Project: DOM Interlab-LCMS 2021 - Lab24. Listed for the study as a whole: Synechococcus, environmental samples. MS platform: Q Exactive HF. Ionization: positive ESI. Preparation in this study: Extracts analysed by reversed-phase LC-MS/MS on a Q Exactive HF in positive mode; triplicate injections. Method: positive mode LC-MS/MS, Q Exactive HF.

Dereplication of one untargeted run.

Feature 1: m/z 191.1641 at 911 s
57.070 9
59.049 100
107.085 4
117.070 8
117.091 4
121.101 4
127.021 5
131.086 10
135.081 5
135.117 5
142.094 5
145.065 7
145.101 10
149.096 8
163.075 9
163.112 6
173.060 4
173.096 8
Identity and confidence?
C10H23O3+; most likely C10H22O3 as [M+H]+. No structure assigned. Class: Organooxygen compounds.
Annotated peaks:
  m/z 121.101 C9H13+ loss of CH10O3
  m/z 117.091 C6H13O2+ loss of C4H10O
  m/z 107.085 C8H11+ loss of C2H12O3
  m/z 59.049 C3H7O+
  m/z 57.070 C4H9+

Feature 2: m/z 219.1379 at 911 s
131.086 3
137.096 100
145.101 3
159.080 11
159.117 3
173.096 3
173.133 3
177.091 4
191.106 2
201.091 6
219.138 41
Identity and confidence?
Ion formula C14H19O2+; adduct and structure open.
Annotated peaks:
  m/z 219.138 precursor
  m/z 159.080 C11H11O+ loss of C3H8O
  m/z 137.096 C9H13O+ loss of C5H6O

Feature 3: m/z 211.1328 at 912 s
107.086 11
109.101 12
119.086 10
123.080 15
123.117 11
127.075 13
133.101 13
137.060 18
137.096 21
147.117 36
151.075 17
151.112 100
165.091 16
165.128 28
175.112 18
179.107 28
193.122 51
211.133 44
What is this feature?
Ion formula C12H19O3+; adduct and structure open.
Annotated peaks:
  m/z 211.133 precursor
  m/z 193.122 C12H17O2+ loss of H2O
  m/z 179.107 C11H15O2+ loss of CH4O
  m/z 175.112 C12H15O+ loss of 2 H2O
  m/z 165.128 C11H17O+ loss of CH2O2
  m/z 165.091 C10H13O2+ loss of C2H6O
  m/z 151.112 C10H15O+ loss of C2H4O2
  m/z 151.075 C9H11O2+ loss of C3H8O
  m/z 147.117 C11H15+ loss of CH2O2 + H2O
  m/z 137.096 C9H13O+ loss of C3H6O2
  m/z 137.060 C8H9O2+ loss of C4H10O
  m/z 133.101 C10H13+ loss of C2H6O3
  m/z 127.075 C7H11O2+ loss of C5H8O
  m/z 123.117 C9H15+ loss of C3H4O3
  m/z 123.080 C8H11O+ loss of C4H8O2
  m/z 119.086 C9H11+ loss of C3H8O3
  m/z 109.101 C8H13+
  m/z 107.086 C8H11+

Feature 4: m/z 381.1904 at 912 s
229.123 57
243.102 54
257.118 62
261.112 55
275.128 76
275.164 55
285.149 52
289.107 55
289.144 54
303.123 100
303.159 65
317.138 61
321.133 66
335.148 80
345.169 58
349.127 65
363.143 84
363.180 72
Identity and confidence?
C20H29O7+; most likely C20H28O7 as [M+H]+. No structure assigned.
Annotated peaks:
  m/z 363.180 C20H27O6+ loss of H2O
  m/z 345.169 C20H25O5+ loss of 2 H2O
  m/z 335.148 C18H23O6+ loss of C2H6O
  m/z 321.133 C17H21O6+ loss of C3H8O
  m/z 317.138 C18H21O5+ loss of C2H8O2
  m/z 303.159 C18H23O4+ loss of C2H6O3
  m/z 303.123 C17H19O5+ loss of C3H10O2
  m/z 289.144 C17H21O4+ loss of C3H8O3
  m/z 285.149 C18H21O3+ loss of C2H8O4
  m/z 275.164 C17H23O3+
  m/z 275.128 C16H19O4+
  m/z 261.112 C15H17O4+
  m/z 229.123 C15H17O2+

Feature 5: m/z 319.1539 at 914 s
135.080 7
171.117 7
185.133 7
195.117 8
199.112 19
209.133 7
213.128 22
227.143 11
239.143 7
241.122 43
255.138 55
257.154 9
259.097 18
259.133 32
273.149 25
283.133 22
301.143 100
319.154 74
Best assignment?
Ion formula C18H23O5+; adduct and structure open.
Annotated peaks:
  m/z 319.154 precursor
  m/z 301.143 C18H21O4+ loss of H2O
  m/z 283.133 C18H19O3+ loss of 2 H2O
  m/z 273.149 C17H21O3+ loss of CH2O2
  m/z 259.133 C16H19O3+ loss of C2H4O2
  m/z 259.097 C15H15O4+ loss of C3H8O
  m/z 257.154 C17H21O2+ loss of CH2O3
  m/z 255.138 C17H19O2+ loss of CH2O2 + H2O
  m/z 241.122 C16H17O2+ loss of C2H6O3
  m/z 239.143 C17H19O+ loss of CH4O4
  m/z 227.143 C16H19O+ loss of C2H4O4
  m/z 213.128 C15H17O+
  m/z 209.133 C16H17+
  m/z 199.112 C14H15O+
  m/z 195.117 C15H15+
  m/z 185.133 C14H17+
  m/z 171.117 C13H15+
  m/z 135.080 C9H11O+

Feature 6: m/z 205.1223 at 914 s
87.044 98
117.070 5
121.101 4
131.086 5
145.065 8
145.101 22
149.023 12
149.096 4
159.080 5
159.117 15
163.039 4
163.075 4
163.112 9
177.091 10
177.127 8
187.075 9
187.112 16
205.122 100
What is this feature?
Ion formula C13H17O2+; adduct and structure open.
Annotated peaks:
  m/z 205.122 precursor
  m/z 187.112 C13H15O+ loss of H2O
  m/z 177.127 C12H17O+ loss of CO
  m/z 177.091 C11H13O2+ loss of C2H4
  m/z 163.112 C11H15O+ loss of C2H2O
  m/z 159.117 C12H15+ loss of CH2O2
  m/z 159.080 C11H11O+ loss of C2H6O
  m/z 149.096 C10H13O+ loss of C3H4O
  m/z 145.101 C11H13+ loss of C2H4O2
  m/z 145.065 C10H9O+ loss of C3H8O
  m/z 131.086 C10H11+ loss of C3H6O2
  m/z 117.070 C9H9+ loss of C4H8O2
  m/z 87.044 C4H7O2+

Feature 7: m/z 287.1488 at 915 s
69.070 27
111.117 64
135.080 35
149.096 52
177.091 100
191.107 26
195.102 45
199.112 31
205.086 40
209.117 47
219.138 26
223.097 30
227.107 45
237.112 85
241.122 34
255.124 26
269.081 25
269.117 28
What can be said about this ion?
C14H23O6+; most likely C14H22O6 as [M+H]+. No structure assigned.
Annotated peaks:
  m/z 255.124 C13H19O5+ loss of CH4O
  m/z 237.112 C13H17O4+ loss of CH6O2
  m/z 223.097 C12H15O4+ loss of C2H8O2
  m/z 209.117 C12H17O3+ loss of C2H6O3
  m/z 205.086 C12H13O3+ loss of C2H10O3
  m/z 195.102 C11H15O3+ loss of C3H8O3
  m/z 191.107 C12H15O2+ loss of C2H8O4
  m/z 177.091 C11H13O2+
  m/z 149.096 C10H13O+
  m/z 135.080 C9H11O+
  m/z 111.117 C8H15+
  m/z 69.070 C5H9+

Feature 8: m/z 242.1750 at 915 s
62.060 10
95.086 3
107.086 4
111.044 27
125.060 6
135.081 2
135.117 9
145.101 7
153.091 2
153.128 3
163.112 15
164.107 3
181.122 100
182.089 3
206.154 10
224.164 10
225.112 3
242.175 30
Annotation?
Ion formula C13H24NO3+; adduct and structure open.
Annotated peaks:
  m/z 242.175 precursor
  m/z 224.164 C13H22NO2+ loss of H2O
  m/z 206.154 C13H20NO+ loss of 2 H2O
  m/z 181.122 C11H17O2+ loss of C2H7NO
  m/z 163.112 C11H15O+ loss of C2H9NO2
  m/z 145.101 C11H13+ loss of C2H11NO3
  m/z 135.117 C10H15+
  m/z 125.060 C7H9O2+
  m/z 111.044 C6H7O2+
  m/z 62.060 C2H8NO+

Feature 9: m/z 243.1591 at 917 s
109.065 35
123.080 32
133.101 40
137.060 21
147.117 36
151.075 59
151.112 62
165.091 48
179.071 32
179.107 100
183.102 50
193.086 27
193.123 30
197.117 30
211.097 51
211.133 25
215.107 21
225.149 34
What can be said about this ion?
C13H23O4+; most likely C13H22O4 as [M+H]+. No structure assigned.
Annotated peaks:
  m/z 225.149 C13H21O3+ loss of H2O
  m/z 211.133 C12H19O3+ loss of CH4O
  m/z 197.117 C11H17O3+ loss of C2H6O
  m/z 193.123 C12H17O2+ loss of CH6O2
  m/z 183.102 C10H15O3+ loss of C3H8O
  m/z 179.107 C11H15O2+ loss of C2H8O2
  m/z 165.091 C10H13O2+ loss of C3H10O2
  m/z 151.112 C10H15O+ loss of C3H8O3
  m/z 147.117 C11H15+ loss of C2H8O4
  m/z 133.101 C10H13+
  m/z 123.080 C8H11O+
  m/z 109.065 C7H9O+

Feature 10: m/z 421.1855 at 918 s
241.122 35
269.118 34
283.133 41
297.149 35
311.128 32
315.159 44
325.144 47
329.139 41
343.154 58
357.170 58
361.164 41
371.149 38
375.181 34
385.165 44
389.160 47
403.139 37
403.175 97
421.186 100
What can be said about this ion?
C22H29O8+; most likely C22H28O8 as [M+H]+. No structure assigned.
Annotated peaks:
  m/z 421.186 precursor
  m/z 403.175 C22H27O7+ loss of H2O
  m/z 389.160 C21H25O7+ loss of CH4O
  m/z 385.165 C22H25O6+ loss of 2 H2O
  m/z 375.181 C21H27O6+ loss of CH2O2
  m/z 371.149 C21H23O6+ loss of CH6O2
  m/z 361.164 C20H25O6+ loss of C2H4O2
  m/z 357.170 C21H25O5+ loss of CH2O2 + H2O
  m/z 343.154 C20H23O5+ loss of C2H6O3
  m/z 329.139 C19H21O5+ loss of C3H8O3
  m/z 325.144 C20H21O4+ loss of C2H8O4
  m/z 315.159 C19H23O4+
  m/z 311.128 C19H19O4+
  m/z 297.149 C19H21O3+
  m/z 283.133 C18H19O3+
  m/z 269.118 C17H17O3+
  m/z 241.122 C16H17O2+

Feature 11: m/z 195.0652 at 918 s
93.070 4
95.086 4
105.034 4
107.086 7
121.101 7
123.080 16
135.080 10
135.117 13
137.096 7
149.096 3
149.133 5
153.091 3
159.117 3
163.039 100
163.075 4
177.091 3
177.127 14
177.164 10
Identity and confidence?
C10H11O4+; most likely C10H10O4 as [M+H]+. No structure assigned.
Annotated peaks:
  m/z 163.039 C9H7O3+ loss of CH4O
  m/z 123.080 C8H11O+ loss of C2O3
  m/z 107.086 C8H11+ loss of C2O4
  m/z 93.070 C7H9+
Ranked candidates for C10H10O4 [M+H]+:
  Dimethyl phthalate, COC(=O)c1ccccc1C(=O)OC, p=0.23
  none of these, p=0.77

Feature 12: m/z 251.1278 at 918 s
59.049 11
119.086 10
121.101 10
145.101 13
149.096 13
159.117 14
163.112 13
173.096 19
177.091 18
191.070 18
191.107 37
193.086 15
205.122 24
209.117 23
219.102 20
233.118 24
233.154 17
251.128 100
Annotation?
C14H19O4+; most likely C14H18O4 as [M+H]+. No structure assigned.
Annotated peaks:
  m/z 251.128 precursor
  m/z 233.118 C14H17O3+ loss of H2O
  m/z 219.102 C13H15O3+ loss of CH4O
  m/z 209.117 C12H17O3+ loss of C2H2O
  m/z 205.122 C13H17O2+ loss of CH2O2
  m/z 193.086 C11H13O3+ loss of C3H6O
  m/z 191.107 C12H15O2+ loss of C2H4O2
  m/z 191.070 C11H11O3+ loss of C3H8O
  m/z 177.091 C11H13O2+ loss of C3H6O2
  m/z 173.096 C12H13O+ loss of C2H6O3
  m/z 163.112 C11H15O+ loss of C3H4O3
  m/z 159.117 C12H15+ loss of C2H4O4
  m/z 149.096 C10H13O+
  m/z 145.101 C11H13+
  m/z 121.101 C9H13+
  m/z 119.086 C9H11+
  m/z 59.049 C3H7O+

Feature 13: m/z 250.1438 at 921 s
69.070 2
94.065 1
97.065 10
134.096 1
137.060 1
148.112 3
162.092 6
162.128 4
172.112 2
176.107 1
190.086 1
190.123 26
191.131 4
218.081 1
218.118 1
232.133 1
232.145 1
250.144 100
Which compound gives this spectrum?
Ion formula C14H20NO3+; adduct and structure open.
Annotated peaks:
  m/z 250.144 precursor
  m/z 232.133 C14H18NO2+ loss of H2O
  m/z 218.118 C13H16NO2+ loss of CH4O
  m/z 191.131 C12H17NO+•
  m/z 190.123 C12H16NO+ loss of C2H4O2
  m/z 172.112 C12H14N+ loss of C2H6O3
  m/z 162.128 C11H16N+ loss of C3H4O3
  m/z 162.092 C10H12NO+ loss of C4H8O2
  m/z 148.112 C10H14N+
  m/z 97.065 C6H9O+
  m/z 94.065 C6H8N+
  m/z 69.070 C5H9+

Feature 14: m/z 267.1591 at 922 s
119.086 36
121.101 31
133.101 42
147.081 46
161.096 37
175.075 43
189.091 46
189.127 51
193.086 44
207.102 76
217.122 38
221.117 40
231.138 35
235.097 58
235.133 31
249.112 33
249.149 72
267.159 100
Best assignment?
Ion formula C15H23O4+; adduct and structure open.
Annotated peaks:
  m/z 267.159 precursor
  m/z 249.149 C15H21O3+ loss of H2O
  m/z 235.133 C14H19O3+ loss of CH4O
  m/z 231.138 C15H19O2+ loss of 2 H2O
  m/z 221.117 C13H17O3+ loss of C2H6O
  m/z 217.122 C14H17O2+ loss of CH6O2
  m/z 207.102 C12H15O3+ loss of C3H8O
  m/z 193.086 C11H13O3+ loss of C4H10O
  m/z 189.127 C13H17O+ loss of C2H6O3
  m/z 189.091 C12H13O2+ loss of C3H10O2
  m/z 161.096 C11H13O+
  m/z 147.081 C10H11O+
  m/z 133.101 C10H13+
  m/z 121.101 C9H13+
  m/z 119.086 C9H11+

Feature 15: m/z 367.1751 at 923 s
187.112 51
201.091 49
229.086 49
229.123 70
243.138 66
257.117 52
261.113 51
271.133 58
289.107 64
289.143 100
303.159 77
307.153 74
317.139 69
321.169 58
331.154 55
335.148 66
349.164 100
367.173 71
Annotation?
C19H27O7+; most likely C19H26O7 as [M+H]+. No structure assigned.
Annotated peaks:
  m/z 367.173 precursor
  m/z 349.164 C19H25O6+ loss of H2O
  m/z 331.154 C19H23O5+ loss of 2 H2O
  m/z 321.169 C18H25O5+ loss of CH2O2
  m/z 317.139 C18H21O5+ loss of CH6O2
  m/z 307.153 C17H23O5+ loss of C2H4O2
  m/z 303.159 C18H23O4+ loss of CH2O2 + H2O
  m/z 289.143 C17H21O4+ loss of C2H6O3
  m/z 289.107 C16H17O5+ loss of C3H10O2
  m/z 271.133 C17H19O3+ loss of C2H8O4
  m/z 261.113 C15H17O4+
  m/z 257.117 C16H17O3+
  m/z 243.138 C16H19O2+
  m/z 229.123 C15H17O2+
  m/z 201.091 C13H13O2+
  m/z 187.112 C13H15O+

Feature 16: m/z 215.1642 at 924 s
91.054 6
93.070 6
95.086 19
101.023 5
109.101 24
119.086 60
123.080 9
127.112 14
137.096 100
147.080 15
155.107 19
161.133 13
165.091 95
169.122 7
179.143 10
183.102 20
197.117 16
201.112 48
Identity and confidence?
C12H23O3+; most likely C12H22O3 as [M+H]+. No structure assigned.
Annotated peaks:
  m/z 179.143 C12H19O+ loss of 2 H2O
  m/z 169.122 C10H17O2+ loss of C2H6O
  m/z 161.133 C12H17+ loss of 3 H2O
  m/z 155.107 C9H15O2+ loss of C3H8O
  m/z 137.096 C9H13O+ loss of C3H10O2
  m/z 127.112 C8H15O+ loss of C4H8O2
  m/z 119.086 C9H11+ loss of C3H12O3
  m/z 109.101 C8H13+
  m/z 101.023 C4H5O3+
  m/z 95.086 C7H11+
  m/z 93.070 C7H9+
  m/z 91.054 C7H7+

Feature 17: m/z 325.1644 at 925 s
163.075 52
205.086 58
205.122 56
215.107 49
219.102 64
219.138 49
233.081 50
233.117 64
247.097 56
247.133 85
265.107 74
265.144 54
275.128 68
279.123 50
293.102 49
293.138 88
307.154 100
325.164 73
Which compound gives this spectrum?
C17H25O6+; most likely C17H24O6 as [M+H]+. No structure assigned.
Annotated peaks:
  m/z 325.164 precursor
  m/z 307.154 C17H23O5+ loss of H2O
  m/z 293.138 C16H21O5+ loss of CH4O
  m/z 279.123 C15H19O5+ loss of C2H6O
  m/z 275.128 C16H19O4+ loss of CH6O2
  m/z 265.144 C15H21O4+ loss of C2H4O2
  m/z 265.107 C14H17O5+ loss of C3H8O
  m/z 247.133 C15H19O3+ loss of C2H6O3
  m/z 247.097 C14H15O4+ loss of C3H10O2
  m/z 233.117 C14H17O3+ loss of C3H8O3
  m/z 219.138 C14H19O2+
  m/z 219.102 C13H15O3+
  m/z 215.107 C14H15O2+
  m/z 205.122 C13H17O2+
  m/z 205.086 C12H13O3+
  m/z 163.075 C10H11O2+

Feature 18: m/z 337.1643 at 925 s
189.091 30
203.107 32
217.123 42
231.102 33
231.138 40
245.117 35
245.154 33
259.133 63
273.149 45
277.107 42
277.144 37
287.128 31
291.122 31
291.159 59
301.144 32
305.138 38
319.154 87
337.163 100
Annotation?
C18H25O6+; most likely C18H24O6 as [M+H]+. No structure assigned.
Annotated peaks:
  m/z 337.163 precursor
  m/z 319.154 C18H23O5+ loss of H2O
  m/z 305.138 C17H21O5+ loss of CH4O
  m/z 301.144 C18H21O4+ loss of 2 H2O
  m/z 291.159 C17H23O4+ loss of CH2O2
  m/z 291.122 C16H19O5+ loss of C2H6O
  m/z 287.128 C17H19O4+ loss of CH6O2
  m/z 277.144 C16H21O4+ loss of C2H4O2
  m/z 277.107 C15H17O5+ loss of C3H8O
  m/z 273.149 C17H21O3+ loss of CH2O2 + H2O
  m/z 259.133 C16H19O3+ loss of C2H6O3
  m/z 245.154 C16H21O2+ loss of C2H4O4
  m/z 245.117 C15H17O3+ loss of C3H8O3
  m/z 231.138 C15H19O2+
  m/z 231.102 C14H15O3+
  m/z 217.123 C14H17O2+
  m/z 203.107 C13H15O2+
  m/z 189.091 C12H13O2+

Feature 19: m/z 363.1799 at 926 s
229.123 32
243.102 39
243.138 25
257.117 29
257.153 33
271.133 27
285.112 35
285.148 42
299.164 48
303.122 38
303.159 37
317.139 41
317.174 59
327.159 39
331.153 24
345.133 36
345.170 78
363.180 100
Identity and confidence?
C20H27O6+; most likely C20H26O6 as [M+H]+. No structure assigned.
Annotated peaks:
  m/z 363.180 precursor
  m/z 345.170 C20H25O5+ loss of H2O
  m/z 327.159 C20H23O4+ loss of 2 H2O
  m/z 317.174 C19H25O4+ loss of CH2O2
  m/z 317.139 C18H21O5+ loss of C2H6O
  m/z 303.159 C18H23O4+ loss of C2H4O2
  m/z 303.122 C17H19O5+ loss of C3H8O
  m/z 299.164 C19H23O3+ loss of CH2O2 + H2O
  m/z 285.148 C18H21O3+ loss of C2H6O3
  m/z 285.112 C17H17O4+ loss of C3H10O2
  m/z 271.133 C17H19O3+ loss of C3H8O3
  m/z 257.153 C17H21O2+
  m/z 257.117 C16H17O3+
  m/z 243.138 C16H19O2+
  m/z 243.102 C15H15O3+
  m/z 229.123 C15H17O2+

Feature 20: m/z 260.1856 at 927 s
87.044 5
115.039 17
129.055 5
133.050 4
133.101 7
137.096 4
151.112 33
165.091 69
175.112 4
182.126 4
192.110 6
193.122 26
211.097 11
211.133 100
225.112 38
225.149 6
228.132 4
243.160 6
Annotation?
C13H26NO4+; most likely C13H22O4 as [M+NH4]+. No structure assigned.
Annotated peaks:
  m/z 243.160 C13H23O4+ loss of NH3
  m/z 225.149 C13H21O3+ loss of H2O + NH3
  m/z 211.133 C12H19O3+ loss of CH7NO
  m/z 193.122 C12H17O2+ loss of CH9NO2
  m/z 175.112 C12H15O+ loss of CH11NO3
  m/z 165.091 C10H13O2+ loss of C3H13NO2
  m/z 151.112 C10H15O+
  m/z 137.096 C9H13O+
  m/z 133.101 C10H13+
  m/z 129.055 C6H9O3+
  m/z 115.039 C5H7O3+
  m/z 87.044 C4H7O2+
